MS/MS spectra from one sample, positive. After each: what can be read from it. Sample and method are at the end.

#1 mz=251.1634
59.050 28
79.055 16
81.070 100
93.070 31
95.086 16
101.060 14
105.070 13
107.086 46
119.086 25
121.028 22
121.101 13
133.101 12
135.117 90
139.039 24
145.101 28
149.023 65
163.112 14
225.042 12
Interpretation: Ion C15H23O3+, likely [M+H]+ of C15H22O3; structure open. Confidence 0.92. tR 7.8 min.
Peaks: m/z 59.050 C3H7O+ | m/z 79.055 C6H7+ | m/z 81.070 C6H9+ | m/z 93.070 C7H9+ | m/z 95.086 C7H11+ | m/z 101.060 C5H9O2+ | m/z 105.070 C8H9+ | m/z 107.086 C8H11+ | m/z 119.086 C9H11+ | m/z 121.028 C7H5O2+ | m/z 121.101 C9H13+ | m/z 133.101 C10H13+ | m/z 135.117 C10H15+ | m/z 139.039 C7H7O3+ | m/z 145.101 C11H13+ | m/z 163.112 C11H15O+ (loss of C4H8O2)

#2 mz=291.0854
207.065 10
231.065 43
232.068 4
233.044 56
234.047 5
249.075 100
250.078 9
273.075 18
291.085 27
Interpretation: [M+H]+ of Fonsecin (C15H14O6); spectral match. COc1cc(O)cc2cc3c(c(O)c12)C(=O)CC(C)(O)O3 Regioisomers cannot be ruled out by MS2. Class: Naphthopyrans. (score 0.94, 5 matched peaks). tR 8.2 min.
Peaks: m/z 207.065 C11H11O4+ (loss of C4H4O2) | m/z 231.065 C13H11O4+ (loss of C2H4O2) | m/z 233.044 C12H9O5+ (loss of C3H6O) | m/z 249.075 C13H13O5+ (loss of C2H2O) | m/z 273.075 C15H13O5+ (loss of H2O) | m/z 291.085 C15H15O6+ precursor

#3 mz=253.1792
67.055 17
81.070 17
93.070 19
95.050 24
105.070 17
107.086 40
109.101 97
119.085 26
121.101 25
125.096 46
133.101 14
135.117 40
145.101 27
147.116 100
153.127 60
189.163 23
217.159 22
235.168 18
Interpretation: Composition C15H25O3+; not identified further. Confidence 1.00. tR 8.3 min.
Peaks: m/z 67.055 C5H7+ | m/z 81.070 C6H9+ | m/z 93.070 C7H9+ | m/z 95.050 C6H7O+ | m/z 105.070 C8H9+ | m/z 107.086 C8H11+ | m/z 109.101 C8H13+ | m/z 119.085 C9H11+ | m/z 121.101 C9H13+ | m/z 125.096 C8H13O+ | m/z 133.101 C10H13+ | m/z 135.117 C10H15+ | m/z 147.116 C11H15+ | m/z 153.127 C10H17O+ | m/z 189.163 C14H21+ (loss of CH2O2 + H2O) | m/z 217.159 C15H21O+ (loss of 2 H2O) | m/z 235.168 C15H23O2+ (loss of H2O)

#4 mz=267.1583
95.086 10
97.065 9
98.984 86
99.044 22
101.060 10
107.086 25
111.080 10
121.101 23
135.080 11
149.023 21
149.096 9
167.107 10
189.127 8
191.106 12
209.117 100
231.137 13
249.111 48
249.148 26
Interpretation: Composition C15H23O4+; not identified further. Confidence 1.00. tR 7.9 min.
Peaks: m/z 95.086 C7H11+ | m/z 97.065 C6H9O+ | m/z 99.044 C5H7O2+ | m/z 101.060 C5H9O2+ | m/z 107.086 C8H11+ | m/z 111.080 C7H11O+ | m/z 121.101 C9H13+ | m/z 135.080 C9H11O+ | m/z 149.096 C10H13O+ | m/z 167.107 C10H15O2+ | m/z 189.127 C13H17O+ (loss of C2H6O3) | m/z 191.106 C12H15O2+ (loss of C3H8O2) | m/z 209.117 C12H17O3+ (loss of C3H6O) | m/z 231.137 C15H19O2+ (loss of 2 H2O) | m/z 249.148 C15H21O3+ (loss of H2O)

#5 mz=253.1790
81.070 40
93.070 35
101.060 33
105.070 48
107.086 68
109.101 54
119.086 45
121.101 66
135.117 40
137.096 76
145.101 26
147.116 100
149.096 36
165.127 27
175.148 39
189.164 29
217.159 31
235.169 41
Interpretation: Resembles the [M+H-H2O]+ spectrum of 5-hydroxyculmorin (CC1(C)C(O)CCC2(C)C3C(O)CC2(C)C(O)C31, m/z 237.1849); the precursor differs by +O. That gives C15H25O3+. The scaffold is a hypothesis. tR 7.8 min.
Peaks: m/z 81.070 C6H9+ | m/z 93.070 C7H9+ | m/z 101.060 C5H9O2+ | m/z 105.070 C8H9+ | m/z 107.086 C8H11+ | m/z 109.101 C8H13+ | m/z 119.086 C9H11+ | m/z 121.101 C9H13+ | m/z 135.117 C10H15+ | m/z 137.096 C9H13O+ | m/z 147.116 C11H15+ | m/z 149.096 C10H13O+ | m/z 165.127 C11H17O+ (loss of C4H8O2) | m/z 175.148 C13H19+ (loss of C2H6O3) | m/z 217.159 C15H21O+ (loss of 2 H2O) | m/z 235.169 C15H23O2+ (loss of H2O)

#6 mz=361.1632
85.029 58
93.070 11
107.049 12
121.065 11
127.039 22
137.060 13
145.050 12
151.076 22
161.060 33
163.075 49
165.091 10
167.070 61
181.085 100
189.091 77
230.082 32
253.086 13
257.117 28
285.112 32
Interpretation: Composition C20H25O6+; not identified further. Confidence 0.96. tR 8.0 min.
Peaks: m/z 85.029 C4H5O2+ | m/z 93.070 C7H9+ | m/z 107.049 C7H7O+ | m/z 121.065 C8H9O+ | m/z 127.039 C6H7O3+ | m/z 137.060 C8H9O2+ | m/z 145.050 C6H9O4+ | m/z 151.076 C9H11O2+ | m/z 161.060 C10H9O2+ | m/z 163.075 C10H11O2+ | m/z 165.091 C10H13O2+ | m/z 167.070 C9H11O3+ | m/z 181.085 C10H13O3+ | m/z 189.091 C12H13O2+ | m/z 257.117 C16H17O3+ | m/z 285.112 C17H17O4+ (loss of C3H8O2)

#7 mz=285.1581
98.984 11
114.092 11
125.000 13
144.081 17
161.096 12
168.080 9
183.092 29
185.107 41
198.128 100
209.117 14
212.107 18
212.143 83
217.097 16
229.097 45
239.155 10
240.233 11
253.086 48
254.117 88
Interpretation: Ion C17H21N2O2+, likely [M+H]+ of C17H20N2O2; structure open. Confidence 0.95. tR 7.9 min.
Chance of each structure for C17H20N2O2 [M+H]+: Penipaline A, CC(C)=CCc1cccc2c3c([nH]c12)CNC(C(=O)O)C3 (0.36) | CC(C)=CC1c2cccc3[nH]cc(c23)CC(C(=O)O)N1C (in silico) (0.04) | something else (0.60)
Peaks: m/z 114.092 C6H12NO+ | m/z 144.081 C10H10N+ | m/z 161.096 C11H13O+ | m/z 168.080 C12H10N+ | m/z 183.092 C12H11N2+ | m/z 185.107 C12H13N2+ | m/z 198.128 C14H16N+ (loss of C3H5NO2) | m/z 212.107 C14H14NO+ (loss of C3H7NO) | m/z 212.143 C15H18N+ (loss of C2H3NO2) | m/z 217.097 C12H13N2O2+ (loss of C5H8) | m/z 229.097 C13H13N2O2+ (loss of C4H8) | m/z 239.155 C16H19N2+ (loss of CH2O2) | m/z 254.117 C16H16NO2+ (loss of CH5N)

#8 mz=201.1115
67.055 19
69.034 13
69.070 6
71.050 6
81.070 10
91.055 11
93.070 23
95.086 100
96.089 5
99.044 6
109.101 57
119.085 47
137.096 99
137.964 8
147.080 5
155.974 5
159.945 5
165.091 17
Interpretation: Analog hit: Azelaic acid | O=C(O)CCCCCCCC(=O)O | [M+H]+ | delta +12.0000 | +C. Likely C10H16O4, observed as [M+H]+. The scaffold is a hypothesis. tR 8.2 min.
Peaks: m/z 67.055 C5H7+ | m/z 69.034 C4H5O+ | m/z 69.070 C5H9+ | m/z 71.050 C4H7O+ | m/z 81.070 C6H9+ | m/z 91.055 C7H7+ | m/z 93.070 C7H9+ | m/z 95.086 C7H11+ | m/z 99.044 C5H7O2+ | m/z 109.101 C8H13+ (loss of C2H4O4) | m/z 119.085 C9H11+ (loss of CH6O4) | m/z 137.096 C9H13O+ (loss of CH2O2 + H2O) | m/z 147.080 C10H11O+ (loss of 3 H2O) | m/z 165.091 C10H13O2+ (loss of 2 H2O)

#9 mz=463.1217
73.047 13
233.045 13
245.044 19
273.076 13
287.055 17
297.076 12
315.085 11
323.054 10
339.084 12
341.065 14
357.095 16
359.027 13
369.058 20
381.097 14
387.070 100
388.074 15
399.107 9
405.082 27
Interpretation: Composition C22H23O11+; not identified further. Confidence 1.00. tR 7.9 min.
Peaks: m/z 233.045 C12H9O5+ | m/z 245.044 C13H9O5+ | m/z 273.076 C15H13O5+ | m/z 287.055 C15H11O6+ | m/z 297.076 C17H13O5+ | m/z 341.065 C18H13O7+ | m/z 381.097 C21H17O7+ (loss of CH6O4) | m/z 387.070 C19H15O9+ (loss of C3H8O2) | m/z 399.107 C21H19O8+ (loss of CH2O2 + H2O) | m/z 405.082 C19H17O10+ (loss of C3H6O)

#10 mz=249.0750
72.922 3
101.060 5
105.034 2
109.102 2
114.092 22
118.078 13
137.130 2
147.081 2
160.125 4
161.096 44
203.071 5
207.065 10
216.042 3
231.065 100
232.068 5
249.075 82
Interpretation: Composition C13H13O5+; not identified further. Confidence 1.00. tR 8.3 min.
Peaks: m/z 101.060 C5H9O2+ | m/z 118.078 C9H10+• | m/z 161.096 C11H13O+ (loss of C2O4) | m/z 203.071 C12H11O3+ (loss of CH2O2) | m/z 207.065 C11H11O4+ (loss of C2H2O) | m/z 231.065 C13H11O4+ (loss of H2O) | m/z 249.075 C13H13O5+ precursor

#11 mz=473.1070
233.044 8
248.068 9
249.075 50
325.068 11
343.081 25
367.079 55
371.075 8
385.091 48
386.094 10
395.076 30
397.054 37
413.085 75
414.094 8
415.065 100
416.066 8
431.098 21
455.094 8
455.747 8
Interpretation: Ion C23H21O11+, likely [M+H]+ of C23H20O11; structure open. Confidence 0.95. tR 8.0 min.
Peaks: m/z 233.044 C12H9O5+ | m/z 249.075 C13H13O5+ | m/z 343.081 C18H15O7+ | m/z 371.075 C19H15O8+ | m/z 385.091 C20H17O8+ (loss of C3H4O3) | m/z 395.076 C21H15O8+ (loss of C2H6O3) | m/z 397.054 C20H13O9+ (loss of C3H8O2) | m/z 413.085 C21H17O9+ (loss of C2H4O2) | m/z 415.065 C20H15O10+ (loss of C3H6O) | m/z 431.098 C21H19O10+ (loss of C2H2O)

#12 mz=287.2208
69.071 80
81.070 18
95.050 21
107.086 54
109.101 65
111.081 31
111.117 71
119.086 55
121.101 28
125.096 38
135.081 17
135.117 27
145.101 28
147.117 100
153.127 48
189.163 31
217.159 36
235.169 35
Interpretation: Ion C16H31O4+, likely [M+H]+ of C16H30O4; structure open. Confidence 0.89. tR 8.2 min.
Peaks: m/z 69.071 C5H9+ | m/z 81.070 C6H9+ | m/z 95.050 C6H7O+ | m/z 107.086 C8H11+ | m/z 109.101 C8H13+ | m/z 111.081 C7H11O+ | m/z 111.117 C8H15+ | m/z 119.086 C9H11+ | m/z 121.101 C9H13+ | m/z 125.096 C8H13O+ | m/z 135.081 C9H11O+ | m/z 135.117 C10H15+ | m/z 145.101 C11H13+ | m/z 147.117 C11H15+ | m/z 153.127 C10H17O+ | m/z 189.163 C14H21+ (loss of C2H10O4) | m/z 217.159 C15H21O+ (loss of CH10O3) | m/z 235.169 C15H23O2+ (loss of CH8O2)

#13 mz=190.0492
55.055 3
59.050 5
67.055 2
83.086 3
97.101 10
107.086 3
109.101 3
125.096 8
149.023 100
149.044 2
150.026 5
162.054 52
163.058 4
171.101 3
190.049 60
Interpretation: Composition C10H8NO3+; not identified further. Confidence 0.99. tR 8.0 min.
Peaks: m/z 149.023 C8H5O3+ (loss of C2H3N) | m/z 162.054 C9H8NO2+ (loss of CO) | m/z 190.049 C10H8NO3+ precursor

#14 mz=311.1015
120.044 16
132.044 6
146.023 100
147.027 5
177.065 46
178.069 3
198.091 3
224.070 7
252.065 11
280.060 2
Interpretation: [M+H]+ of Cyclopenol (C17H14N2O4); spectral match. c12ccccc1C(=O)N(C)C1(OC1c1cccc(O)c1)C(=O)N2 No standard was run, so an isomer is possible. Belongs to Organoheterocyclic compounds / Benzodiazepines. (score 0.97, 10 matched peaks). tR 7.9 min.
Peaks: m/z 120.044 C7H6NO+ | m/z 132.044 C8H6NO+ | m/z 177.065 C9H9N2O2+ | m/z 198.091 C13H12NO+ | m/z 224.070 C14H10NO2+ (loss of C3H5NO2) | m/z 252.065 C15H10NO3+ (loss of C2H5NO) | m/z 280.060 C16H10NO4+ (loss of CH5N)

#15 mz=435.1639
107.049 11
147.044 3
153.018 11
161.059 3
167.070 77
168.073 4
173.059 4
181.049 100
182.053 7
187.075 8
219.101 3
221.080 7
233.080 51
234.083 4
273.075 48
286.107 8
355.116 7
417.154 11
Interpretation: Ion C22H27O9+, likely [M+H]+ of C22H26O9; structure open. Class: Furanoid lignans. Confidence 0.99. tR 7.9 min.
Chance of each structure for C22H26O9 [M+H]+: Ciwujiatone, COc1cc(C(=O)C2COC(c3cc(OC)c(O)c(OC)c3)C2CO)cc(OC)c1O (0.43) | something else (0.57)
Peaks: m/z 107.049 C7H7O+ | m/z 153.018 C7H5O4+ | m/z 167.070 C9H11O3+ | m/z 181.049 C9H9O4+ | m/z 187.075 C12H11O2+ | m/z 221.080 C12H13O4+ | m/z 233.080 C13H13O4+ | m/z 273.075 C15H13O5+ | m/z 355.116 C20H19O6+ (loss of C2H8O3) | m/z 417.154 C22H25O8+ (loss of H2O)

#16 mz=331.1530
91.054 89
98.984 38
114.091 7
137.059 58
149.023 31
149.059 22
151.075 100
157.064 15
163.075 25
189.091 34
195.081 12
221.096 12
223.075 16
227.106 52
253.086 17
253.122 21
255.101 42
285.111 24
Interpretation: Ion C19H23O5+, likely [M+H]+ of C19H22O5; structure open. Confidence 0.94. tR 8.0 min.
Peaks: m/z 91.054 C7H7+ | m/z 137.059 C8H9O2+ | m/z 149.023 C8H5O3+ | m/z 149.059 C9H9O2+ | m/z 151.075 C9H11O2+ | m/z 157.064 C11H9O+ | m/z 163.075 C10H11O2+ | m/z 189.091 C12H13O2+ | m/z 195.081 C14H11O+ | m/z 221.096 C16H13O+ | m/z 227.106 C15H15O2+ | m/z 253.086 C16H13O3+ (loss of C3H10O2) | m/z 253.122 C17H17O2+ (loss of C2H6O3) | m/z 255.101 C16H15O3+ (loss of C3H8O2) | m/z 285.111 C17H17O4+ (loss of C2H6O)

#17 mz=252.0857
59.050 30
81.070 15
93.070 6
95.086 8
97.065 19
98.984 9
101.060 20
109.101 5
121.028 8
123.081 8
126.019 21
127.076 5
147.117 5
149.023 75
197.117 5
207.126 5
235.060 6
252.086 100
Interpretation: Best ion formula, uncertain: C12H14NO5+. Confidence 0.72. tR 8.0 min.
Peaks: m/z 59.050 C3H7O+ | m/z 81.070 C6H9+ | m/z 93.070 C7H9+ | m/z 95.086 C7H11+ | m/z 97.065 C6H9O+ | m/z 101.060 C5H9O2+ | m/z 121.028 C7H5O2+ | m/z 123.081 C8H11O+ | m/z 126.019 C5H4NO3+ | m/z 127.076 C7H11O2+ | m/z 149.023 C8H5O3+ | m/z 235.060 C12H11O5+ (loss of NH3) | m/z 252.086 C12H14NO5+ precursor

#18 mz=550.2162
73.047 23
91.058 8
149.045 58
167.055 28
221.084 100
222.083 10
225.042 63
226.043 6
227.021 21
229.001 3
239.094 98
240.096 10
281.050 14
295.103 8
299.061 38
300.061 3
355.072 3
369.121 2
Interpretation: Not annotated. tR 8.0 min.

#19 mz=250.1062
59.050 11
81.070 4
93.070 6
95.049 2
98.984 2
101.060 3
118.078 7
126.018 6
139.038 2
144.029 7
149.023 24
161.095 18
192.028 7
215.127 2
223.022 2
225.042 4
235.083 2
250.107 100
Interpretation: Best ion formula, uncertain: C13H16NO4+. Confidence 0.53. tR 8.0 min.
Peaks: m/z 59.050 C3H7O+ | m/z 81.070 C6H9+ | m/z 93.070 C7H9+ | m/z 95.049 C6H7O+ | m/z 101.060 C5H9O2+ | m/z 118.078 C9H10+• | m/z 126.018 C5H4NO3+ | m/z 139.038 C7H7O3+ | m/z 144.029 C5H6NO4+ | m/z 149.023 C8H5O3+ | m/z 161.095 C11H13O+ (loss of C2H3NO3) | m/z 192.028 C9H6NO4+ (loss of C4H10) | m/z 250.107 C13H16NO4+ precursor

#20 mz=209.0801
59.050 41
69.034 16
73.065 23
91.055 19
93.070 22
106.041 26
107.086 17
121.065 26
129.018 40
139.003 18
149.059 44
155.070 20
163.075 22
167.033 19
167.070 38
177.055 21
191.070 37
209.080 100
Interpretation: Composition C11H13O4+; not identified further. Confidence 1.00. tR 7.9 min.
Peaks: m/z 59.050 C3H7O+ | m/z 69.034 C4H5O+ | m/z 73.065 C4H9O+ | m/z 91.055 C7H7+ | m/z 93.070 C7H9+ | m/z 106.041 C7H6O+• | m/z 107.086 C8H11+ | m/z 121.065 C8H9O+ (loss of C3H4O3) | m/z 129.018 C5H5O4+ (loss of C6H8) | m/z 149.059 C9H9O2+ (loss of C2H4O2) | m/z 155.070 C8H11O3+ (loss of C3H2O) | m/z 163.075 C10H11O2+ (loss of CH2O2) | m/z 167.033 C8H7O4+ (loss of C3H6) | m/z 167.070 C9H11O3+ (loss of C2H2O) | m/z 177.055 C10H9O3+ (loss of CH4O) | m/z 191.070 C11H11O3+ (loss of H2O) | m/z 209.080 C11H13O4+ precursor

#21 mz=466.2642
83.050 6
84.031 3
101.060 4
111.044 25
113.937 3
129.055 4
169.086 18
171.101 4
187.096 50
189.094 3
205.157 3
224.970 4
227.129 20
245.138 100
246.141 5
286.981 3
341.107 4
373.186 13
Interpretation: Ion C21H40NO10+, likely [M+NH4]+ of C21H36O10; structure open. Confidence 0.95. tR 8.3 min.
Chance of each structure for C21H36O10 [M+NH4]+: CC(O)COC(=O)CCCCC(=O)OCC(C)OC(=O)CCCCC(=O)OCC(C)O (in silico) (0.06) | CC(COC(=O)CCCCC(=O)O)OCC(C)OCC(C)OC(=O)CCCCC(=O)O (0.04) | something else (0.90)
Peaks: m/z 83.050 C5H7O+ | m/z 111.044 C6H7O2+ | m/z 169.086 C9H13O3+ | m/z 171.101 C9H15O3+ | m/z 187.096 C9H15O4+ | m/z 227.129 C12H19O4+ | m/z 245.138 C12H21O5+ | m/z 373.186 C18H29O8+ (loss of C3H11NO2)

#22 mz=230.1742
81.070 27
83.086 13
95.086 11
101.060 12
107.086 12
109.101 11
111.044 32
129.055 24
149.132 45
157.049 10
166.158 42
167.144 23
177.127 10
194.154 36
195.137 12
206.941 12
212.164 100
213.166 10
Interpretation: Ion C12H24NO3+, likely [M+H]+ of C12H23NO3; structure open. Class: Fatty Acyls. Confidence 0.94. tR 8.2 min.
Chance of each structure for C12H23NO3 [M+H]+: 12-amino-12-oxododecanoic acid, NC(=O)CCCCCCCCCCC(=O)O (in silico) (0.21) | something else (0.79)
Peaks: m/z 81.070 C6H9+ | m/z 83.086 C6H11+ | m/z 95.086 C7H11+ | m/z 101.060 C5H9O2+ | m/z 107.086 C8H11+ | m/z 109.101 C8H13+ | m/z 111.044 C6H7O2+ | m/z 129.055 C6H9O3+ | m/z 149.132 C11H17+ (loss of CH7NO3) | m/z 166.158 C11H20N+ (loss of CH2O2 + H2O) | m/z 167.144 C11H19O+ (loss of CH5NO2) | m/z 177.127 C12H17O+ (loss of 2 H2O + NH3) | m/z 194.154 C12H20NO+ (loss of 2 H2O) | m/z 195.137 C12H19O2+ (loss of H2O + NH3) | m/z 212.164 C12H22NO2+ (loss of H2O)

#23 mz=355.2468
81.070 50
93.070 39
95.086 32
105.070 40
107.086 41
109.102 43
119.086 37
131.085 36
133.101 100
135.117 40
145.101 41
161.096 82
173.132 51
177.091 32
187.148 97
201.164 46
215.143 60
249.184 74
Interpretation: Composition C20H35O5+; not identified further. Confidence 1.00. tR 8.2 min.
Peaks: m/z 81.070 C6H9+ | m/z 93.070 C7H9+ | m/z 95.086 C7H11+ | m/z 105.070 C8H9+ | m/z 107.086 C8H11+ | m/z 109.102 C8H13+ | m/z 119.086 C9H11+ | m/z 131.085 C10H11+ | m/z 133.101 C10H13+ | m/z 135.117 C10H15+ | m/z 145.101 C11H13+ | m/z 161.096 C11H13O+ | m/z 173.132 C13H17+ | m/z 177.091 C11H13O2+ | m/z 187.148 C14H19+ | m/z 249.184 C16H25O2+

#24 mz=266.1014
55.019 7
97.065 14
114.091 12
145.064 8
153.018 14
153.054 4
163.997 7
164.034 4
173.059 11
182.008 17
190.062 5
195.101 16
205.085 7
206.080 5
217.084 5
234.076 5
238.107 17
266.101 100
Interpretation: Composition C13H16NO5+; not identified further. Confidence 0.99. tR 8.2 min.
Peaks: m/z 55.019 C3H3O+ | m/z 97.065 C6H9O+ | m/z 114.091 C6H12NO+ | m/z 145.064 C10H9O+ | m/z 153.018 C7H5O4+ | m/z 153.054 C8H9O3+ | m/z 164.034 C8H6NO3+ | m/z 173.059 C11H9O2+ (loss of C2H7NO3) | m/z 182.008 C7H4NO5+ (loss of C6H12) | m/z 190.062 C11H10O3+• | m/z 195.101 C11H15O3+ (loss of C2HNO2) | m/z 205.085 C12H13O3+ (loss of CH3NO2) | m/z 234.076 C12H12NO4+ (loss of CH4O) | m/z 238.107 C12H16NO4+ (loss of CO) | m/z 266.101 C13H16NO5+ precursor

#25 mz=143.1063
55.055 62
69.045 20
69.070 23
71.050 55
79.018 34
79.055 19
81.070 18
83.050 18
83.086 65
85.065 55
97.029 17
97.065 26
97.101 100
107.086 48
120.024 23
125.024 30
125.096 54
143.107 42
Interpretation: Ion C8H15O2+, likely [M+H]+ of C8H14O2; structure open. Confidence 0.73. tR 8.1 min.
Chance of each structure for C8H14O2 [M+H]+: CCCC1CCCC(=O)O1 (0.08) | gamma-Octanolactone, CCCCC1CCC(=O)O1 (0.04) | something else (0.88)
Peaks: m/z 55.055 C4H7+ (loss of C4H8O2) | m/z 69.070 C5H9+ (loss of C3H6O2) | m/z 71.050 C4H7O+ (loss of C4H8O) | m/z 79.055 C6H7+ (loss of C2H8O2) | m/z 81.070 C6H9+ (loss of C2H6O2) | m/z 83.050 C5H7O+ (loss of C3H8O) | m/z 83.086 C6H11+ (loss of C2H4O2) | m/z 85.065 C5H9O+ (loss of C3H6O) | m/z 97.065 C6H9O+ (loss of C2H6O) | m/z 97.101 C7H13+ (loss of CH2O2) | m/z 107.086 C8H11+ (loss of 2 H2O) | m/z 125.096 C8H13O+ (loss of H2O) | m/z 143.107 C8H15O2+ precursor

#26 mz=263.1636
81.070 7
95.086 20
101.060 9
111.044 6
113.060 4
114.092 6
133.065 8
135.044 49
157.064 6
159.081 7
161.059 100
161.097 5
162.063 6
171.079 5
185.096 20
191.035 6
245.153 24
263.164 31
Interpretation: Composition C16H23O3+; not identified further. Confidence 1.00. tR 8.1 min.
Peaks: m/z 81.070 C6H9+ | m/z 95.086 C7H11+ | m/z 101.060 C5H9O2+ | m/z 111.044 C6H7O2+ | m/z 113.060 C6H9O2+ | m/z 133.065 C9H9O+ | m/z 135.044 C8H7O2+ | m/z 159.081 C11H11O+ | m/z 161.059 C10H9O2+ | m/z 161.097 C11H13O+ | m/z 185.096 C13H13O+ (loss of C3H10O2) | m/z 245.153 C16H21O2+ (loss of H2O) | m/z 263.164 C16H23O3+ precursor

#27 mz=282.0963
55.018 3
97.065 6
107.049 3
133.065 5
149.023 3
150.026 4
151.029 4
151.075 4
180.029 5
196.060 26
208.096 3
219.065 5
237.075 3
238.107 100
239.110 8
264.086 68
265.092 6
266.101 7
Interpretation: Ion C13H16NO6+, likely [M+H]+ of C13H15NO6; structure open. Confidence 0.93. tR 8.2 min.
Peaks: m/z 97.065 C6H9O+ | m/z 133.065 C9H9O+ | m/z 151.075 C9H11O2+ | m/z 180.029 C8H6NO4+ | m/z 196.060 C9H10NO4+ (loss of C4H6O2) | m/z 219.065 C12H11O4+ (loss of CH5NO2) | m/z 238.107 C12H16NO4+ (loss of CO2) | m/z 264.086 C13H14NO5+ (loss of H2O)

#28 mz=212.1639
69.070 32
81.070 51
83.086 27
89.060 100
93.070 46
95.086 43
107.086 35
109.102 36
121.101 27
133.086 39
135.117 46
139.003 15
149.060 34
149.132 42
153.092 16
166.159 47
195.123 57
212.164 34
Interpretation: Composition C12H22NO2+; not identified further. Confidence 0.99. tR 8.2 min.
Peaks: m/z 69.070 C5H9+ | m/z 81.070 C6H9+ | m/z 83.086 C6H11+ | m/z 93.070 C7H9+ | m/z 95.086 C7H11+ | m/z 107.086 C8H11+ | m/z 109.102 C8H13+ | m/z 121.101 C9H13+ (loss of C3H9NO2) | m/z 135.117 C10H15+ (loss of C2H7NO2) | m/z 149.132 C11H17+ (loss of CH5NO2) | m/z 153.092 C9H13O2+ (loss of C3H9N) | m/z 166.159 C11H20N+ (loss of CH2O2) | m/z 212.164 C12H22NO2+ precursor

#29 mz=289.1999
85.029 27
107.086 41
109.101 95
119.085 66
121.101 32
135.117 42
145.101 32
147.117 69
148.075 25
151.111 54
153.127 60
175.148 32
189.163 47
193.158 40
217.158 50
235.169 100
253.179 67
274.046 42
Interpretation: Ion C15H29O5+, likely [M+H]+ of C15H28O5; structure open. Confidence 0.93. tR 7.8 min.
Peaks: m/z 85.029 C4H5O2+ | m/z 107.086 C8H11+ | m/z 109.101 C8H13+ | m/z 119.085 C9H11+ | m/z 121.101 C9H13+ | m/z 135.117 C10H15+ | m/z 145.101 C11H13+ | m/z 147.117 C11H15+ | m/z 151.111 C10H15O+ | m/z 153.127 C10H17O+ | m/z 175.148 C13H19+ | m/z 189.163 C14H21+ | m/z 193.158 C13H21O+ (loss of C2H8O4) | m/z 217.158 C15H21O+ (loss of H8O4) | m/z 235.169 C15H23O2+ (loss of 3 H2O) | m/z 253.179 C15H25O3+ (loss of 2 H2O)

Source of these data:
Listed for the study as a whole: Bacteria, Fungi
Instrument: Q Exactive Plus
Material: building material coupon swab
Setting: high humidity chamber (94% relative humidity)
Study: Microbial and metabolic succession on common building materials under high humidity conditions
Tags: metabolomics, built environment
